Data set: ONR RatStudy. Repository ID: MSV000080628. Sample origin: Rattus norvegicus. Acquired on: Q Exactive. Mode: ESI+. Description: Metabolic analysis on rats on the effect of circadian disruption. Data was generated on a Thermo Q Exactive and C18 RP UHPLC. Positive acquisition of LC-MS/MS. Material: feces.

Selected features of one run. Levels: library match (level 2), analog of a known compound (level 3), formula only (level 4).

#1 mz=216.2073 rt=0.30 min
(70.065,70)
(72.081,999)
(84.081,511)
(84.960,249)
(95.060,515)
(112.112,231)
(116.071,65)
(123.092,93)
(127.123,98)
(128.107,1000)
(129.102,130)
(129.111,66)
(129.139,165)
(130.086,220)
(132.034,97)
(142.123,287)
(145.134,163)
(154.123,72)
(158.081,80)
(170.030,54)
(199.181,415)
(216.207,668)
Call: Likely formula C11H25N3O ([M+H]+, ion C11H26N3O+).

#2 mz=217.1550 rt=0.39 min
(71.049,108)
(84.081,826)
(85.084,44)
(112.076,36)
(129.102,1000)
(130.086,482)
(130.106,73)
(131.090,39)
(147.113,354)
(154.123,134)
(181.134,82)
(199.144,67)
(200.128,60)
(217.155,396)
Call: [M+H]+ of Lys-C4:0 (C10H20N2O3); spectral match. CCCC(=O)NC(CCCCN)C(=O)O The isomer C4:0 N-Acyl Lysine (CCCC(=O)NCCCCC(N)C(=O)O) fits about as well.

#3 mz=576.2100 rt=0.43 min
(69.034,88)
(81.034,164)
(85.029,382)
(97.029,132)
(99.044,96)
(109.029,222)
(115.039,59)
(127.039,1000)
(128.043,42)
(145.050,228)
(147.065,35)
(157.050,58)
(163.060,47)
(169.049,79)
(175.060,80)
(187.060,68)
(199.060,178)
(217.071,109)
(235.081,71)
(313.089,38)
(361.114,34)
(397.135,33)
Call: Likely formula C21H34O17 ([M+NH4]+, ion C21H38NO17+).

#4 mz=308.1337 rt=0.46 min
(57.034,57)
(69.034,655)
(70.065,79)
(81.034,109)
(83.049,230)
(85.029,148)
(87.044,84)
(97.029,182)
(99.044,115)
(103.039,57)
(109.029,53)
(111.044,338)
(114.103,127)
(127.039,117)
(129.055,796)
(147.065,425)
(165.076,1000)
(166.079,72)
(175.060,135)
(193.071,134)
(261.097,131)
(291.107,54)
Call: Best ion formula, uncertain: C12H22NO8+.

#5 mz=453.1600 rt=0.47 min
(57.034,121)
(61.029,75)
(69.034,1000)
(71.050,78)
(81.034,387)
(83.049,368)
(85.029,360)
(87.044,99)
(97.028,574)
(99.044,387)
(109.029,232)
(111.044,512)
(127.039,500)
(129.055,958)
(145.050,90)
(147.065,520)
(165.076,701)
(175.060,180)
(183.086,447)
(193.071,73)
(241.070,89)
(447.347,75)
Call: The ion is C18H29O13+.

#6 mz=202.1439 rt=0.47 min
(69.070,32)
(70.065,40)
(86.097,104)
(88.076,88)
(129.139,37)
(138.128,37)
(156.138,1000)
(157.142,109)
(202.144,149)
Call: Likely formula C10H19NO3 ([M+H]+, ion C10H20NO3+). Class: Carboxylic acids and derivatives.
Structure candidates for C10H19NO3 [M+H]+, most likely first: CC(=O)C(C)NC(CC(C)C)C(=O)O (in silico) 0.08; CCC(C)C(NC(C)C(C)=O)C(=O)O (in silico) 0.07; something else 0.85

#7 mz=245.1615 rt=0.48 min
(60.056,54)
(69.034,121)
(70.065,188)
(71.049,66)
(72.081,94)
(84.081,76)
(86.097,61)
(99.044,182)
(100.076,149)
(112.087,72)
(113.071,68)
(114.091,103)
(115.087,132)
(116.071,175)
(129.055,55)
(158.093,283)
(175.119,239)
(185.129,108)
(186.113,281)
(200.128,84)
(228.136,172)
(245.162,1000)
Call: Formula C10H20N4O3, ion [M+H]+. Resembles C4:0 N-Acyl Arginine (CCCC(=O)NC(CCCN=C(N)N)C(=O)O) but not peak for peak; possibly an isomer.

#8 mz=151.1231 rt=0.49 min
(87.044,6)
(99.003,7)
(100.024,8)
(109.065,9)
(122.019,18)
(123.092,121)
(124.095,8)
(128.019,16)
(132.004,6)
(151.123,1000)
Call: The ion is C9H15N2+.

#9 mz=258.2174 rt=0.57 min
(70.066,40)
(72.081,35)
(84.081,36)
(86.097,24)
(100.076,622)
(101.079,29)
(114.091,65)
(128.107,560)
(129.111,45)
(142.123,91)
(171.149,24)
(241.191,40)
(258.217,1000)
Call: Likely formula C13H27N3O2 ([M+H]+, ion C13H28N3O2+).
Structure candidates for C13H27N3O2 [M+H]+, most likely first: CCCC(=O)NCCCCNCCCNC(C)=O (in silico) 0.12; CCCC(=O)NCCCNCCCCNC(C)=O (in silico) 0.07; something else 0.81

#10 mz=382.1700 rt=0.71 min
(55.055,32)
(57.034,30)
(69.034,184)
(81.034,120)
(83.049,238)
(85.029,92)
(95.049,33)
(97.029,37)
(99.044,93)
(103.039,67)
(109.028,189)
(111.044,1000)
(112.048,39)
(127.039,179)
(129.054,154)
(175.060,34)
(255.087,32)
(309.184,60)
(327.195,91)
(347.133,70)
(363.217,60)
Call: Likely formula C15H24O10 ([M+NH4]+, ion C15H28NO10+).

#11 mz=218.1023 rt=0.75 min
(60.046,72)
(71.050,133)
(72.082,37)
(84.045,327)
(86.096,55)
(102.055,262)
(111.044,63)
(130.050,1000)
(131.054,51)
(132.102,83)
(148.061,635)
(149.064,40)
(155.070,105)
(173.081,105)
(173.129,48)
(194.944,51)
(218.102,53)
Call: Likely formula C9H15NO5 ([M+H]+, ion C9H16NO5+). Class: Carboxylic acids and derivatives.
Structure candidates for C9H15NO5 [M+H]+, most likely first: 2-(butanoylamino)pentanedioic acid, CCCC(=O)NC(CCC(=O)O)C(=O)O 0.42; something else 0.58

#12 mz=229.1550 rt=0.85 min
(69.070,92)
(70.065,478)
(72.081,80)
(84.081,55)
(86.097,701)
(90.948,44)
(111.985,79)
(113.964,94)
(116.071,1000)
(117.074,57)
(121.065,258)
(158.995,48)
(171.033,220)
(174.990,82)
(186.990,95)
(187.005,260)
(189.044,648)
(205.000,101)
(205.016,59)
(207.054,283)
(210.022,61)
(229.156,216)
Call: Likely formula C11H20N2O3 ([M+H]+, ion C11H21N2O3+). Class: Carboxylic acids and derivatives.
Structure candidates for C11H20N2O3 [M+H]+, most likely first: Leucylproline, CC(C)CC(N)C(=O)N1CCCC1C(=O)O 0.20; H-Ile-Pro-OH, CCC(C)C(N)C(=O)N1CCCC1C(=O)O 0.15; something else 0.65

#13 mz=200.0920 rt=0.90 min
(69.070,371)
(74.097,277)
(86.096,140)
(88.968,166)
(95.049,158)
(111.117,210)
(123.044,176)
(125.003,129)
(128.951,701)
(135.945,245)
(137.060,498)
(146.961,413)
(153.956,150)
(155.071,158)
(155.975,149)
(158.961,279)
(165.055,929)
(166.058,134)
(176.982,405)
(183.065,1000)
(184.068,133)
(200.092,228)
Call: The ion is C9H14NO4+.

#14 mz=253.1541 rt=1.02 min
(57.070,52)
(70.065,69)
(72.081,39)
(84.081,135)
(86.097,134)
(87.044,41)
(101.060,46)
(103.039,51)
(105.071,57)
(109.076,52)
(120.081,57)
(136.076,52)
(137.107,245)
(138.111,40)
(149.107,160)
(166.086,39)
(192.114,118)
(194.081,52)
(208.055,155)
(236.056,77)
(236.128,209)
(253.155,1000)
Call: Best ion formula, uncertain: C13H21N2O3+.

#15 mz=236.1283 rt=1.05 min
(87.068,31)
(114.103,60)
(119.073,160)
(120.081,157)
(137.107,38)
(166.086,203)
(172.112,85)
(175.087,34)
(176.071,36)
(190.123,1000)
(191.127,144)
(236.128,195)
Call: Likely formula C13H17NO3 ([M+H]+, ion C13H18NO3+). Class: Carboxylic acids and derivatives.
Structure candidates for C13H17NO3 [M+H]+, most likely first: CC(=O)C(C)NC(Cc1ccccc1)C(=O)O (in silico) 0.19; something else 0.81

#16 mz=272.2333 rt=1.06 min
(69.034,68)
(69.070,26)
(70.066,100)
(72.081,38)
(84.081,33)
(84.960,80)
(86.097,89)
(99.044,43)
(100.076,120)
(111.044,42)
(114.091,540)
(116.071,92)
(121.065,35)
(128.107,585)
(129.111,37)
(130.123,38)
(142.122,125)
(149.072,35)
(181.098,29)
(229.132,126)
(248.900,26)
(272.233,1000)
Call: The ion is C14H30N3O2+.

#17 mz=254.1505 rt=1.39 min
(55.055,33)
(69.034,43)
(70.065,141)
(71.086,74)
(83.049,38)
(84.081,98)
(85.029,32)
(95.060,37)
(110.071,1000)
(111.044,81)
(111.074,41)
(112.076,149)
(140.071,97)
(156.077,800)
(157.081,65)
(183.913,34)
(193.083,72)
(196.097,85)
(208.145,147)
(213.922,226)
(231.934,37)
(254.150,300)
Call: Level 3: C12H19N3O3 | [M+H]+ | CCCCCC(=O)NC(Cc1c[nH]cn1)C(=O)O or isomer

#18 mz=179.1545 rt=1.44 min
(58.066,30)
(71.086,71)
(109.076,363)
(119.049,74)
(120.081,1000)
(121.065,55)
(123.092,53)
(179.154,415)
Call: The ion is C11H19N2+.

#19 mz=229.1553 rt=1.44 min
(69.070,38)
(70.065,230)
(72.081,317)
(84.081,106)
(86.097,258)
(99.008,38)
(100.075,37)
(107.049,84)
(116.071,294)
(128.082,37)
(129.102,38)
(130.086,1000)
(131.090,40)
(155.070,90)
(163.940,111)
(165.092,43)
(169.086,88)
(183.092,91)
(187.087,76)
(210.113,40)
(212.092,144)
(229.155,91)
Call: Likely formula C11H20N2O3 ([M+H]+, ion C11H21N2O3+). Class: Carboxylic acids and derivatives.
Structure candidates for C11H20N2O3 [M+H]+, most likely first: CC(C)C(N)C(=O)N1CCCCC1C(=O)O 0.08; H-Ile-Pro-OH, CCC(C)C(N)C(=O)N1CCCC1C(=O)O 0.03; something else 0.89

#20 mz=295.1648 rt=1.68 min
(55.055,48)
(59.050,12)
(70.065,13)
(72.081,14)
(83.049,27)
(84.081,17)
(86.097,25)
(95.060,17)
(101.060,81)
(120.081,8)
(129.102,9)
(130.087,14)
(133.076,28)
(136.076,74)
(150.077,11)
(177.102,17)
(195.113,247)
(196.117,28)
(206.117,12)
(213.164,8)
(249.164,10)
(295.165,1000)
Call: The ion is C15H23N2O4+.

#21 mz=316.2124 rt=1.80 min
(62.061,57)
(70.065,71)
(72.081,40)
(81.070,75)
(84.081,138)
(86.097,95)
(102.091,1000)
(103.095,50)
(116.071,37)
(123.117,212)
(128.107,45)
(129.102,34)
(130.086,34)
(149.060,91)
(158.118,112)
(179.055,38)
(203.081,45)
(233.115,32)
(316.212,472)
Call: Likely formula C16H29NO5 ([M+H]+, ion C16H30NO5+).
Structure candidates for C16H29NO5 [M+H]+, most likely first: COC(=O)CCC(=O)OCCN1C(C)(C)CC(O)CC1(C)C 0.10; CC1(C)CC(OC(=O)CCCC(=O)O)CC(C)(C)N1CCO (in silico) 0.04; COC(=O)CCC(=O)OC1CC(C)(C)N(CCO)C(C)(C)C1 (in silico) 0.04; something else 0.82

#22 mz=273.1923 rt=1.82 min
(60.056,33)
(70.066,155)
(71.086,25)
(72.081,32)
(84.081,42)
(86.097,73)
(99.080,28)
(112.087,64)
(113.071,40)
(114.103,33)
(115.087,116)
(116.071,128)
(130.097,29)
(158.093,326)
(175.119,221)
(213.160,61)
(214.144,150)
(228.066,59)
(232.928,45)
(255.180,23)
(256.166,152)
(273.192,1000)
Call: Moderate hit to Arg-C6:0, CCCCCC(=O)NC(CCCN=C(N)N)C(=O)O; C12H24N4O3 as [M+H]+. The formula is firmer than the structure.

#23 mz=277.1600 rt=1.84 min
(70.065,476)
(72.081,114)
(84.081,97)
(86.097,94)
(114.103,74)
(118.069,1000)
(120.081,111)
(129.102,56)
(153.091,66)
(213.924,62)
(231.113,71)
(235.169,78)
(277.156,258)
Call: Best ion formula, uncertain: C12H25N2O3S+.

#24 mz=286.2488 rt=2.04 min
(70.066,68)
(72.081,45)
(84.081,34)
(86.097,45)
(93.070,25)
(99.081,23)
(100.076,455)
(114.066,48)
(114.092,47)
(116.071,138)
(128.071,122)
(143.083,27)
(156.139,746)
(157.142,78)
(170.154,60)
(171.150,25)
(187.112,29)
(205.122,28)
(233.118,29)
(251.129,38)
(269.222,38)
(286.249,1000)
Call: Likely formula C15H31N3O2 ([M+H]+, ion C15H32N3O2+).

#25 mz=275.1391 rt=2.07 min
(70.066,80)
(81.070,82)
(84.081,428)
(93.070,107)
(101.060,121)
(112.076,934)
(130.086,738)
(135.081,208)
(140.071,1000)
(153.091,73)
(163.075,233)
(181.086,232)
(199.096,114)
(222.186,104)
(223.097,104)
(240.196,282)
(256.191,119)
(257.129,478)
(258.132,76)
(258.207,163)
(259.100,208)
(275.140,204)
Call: Level 4: C15H18N2O3 | [M+H]+.
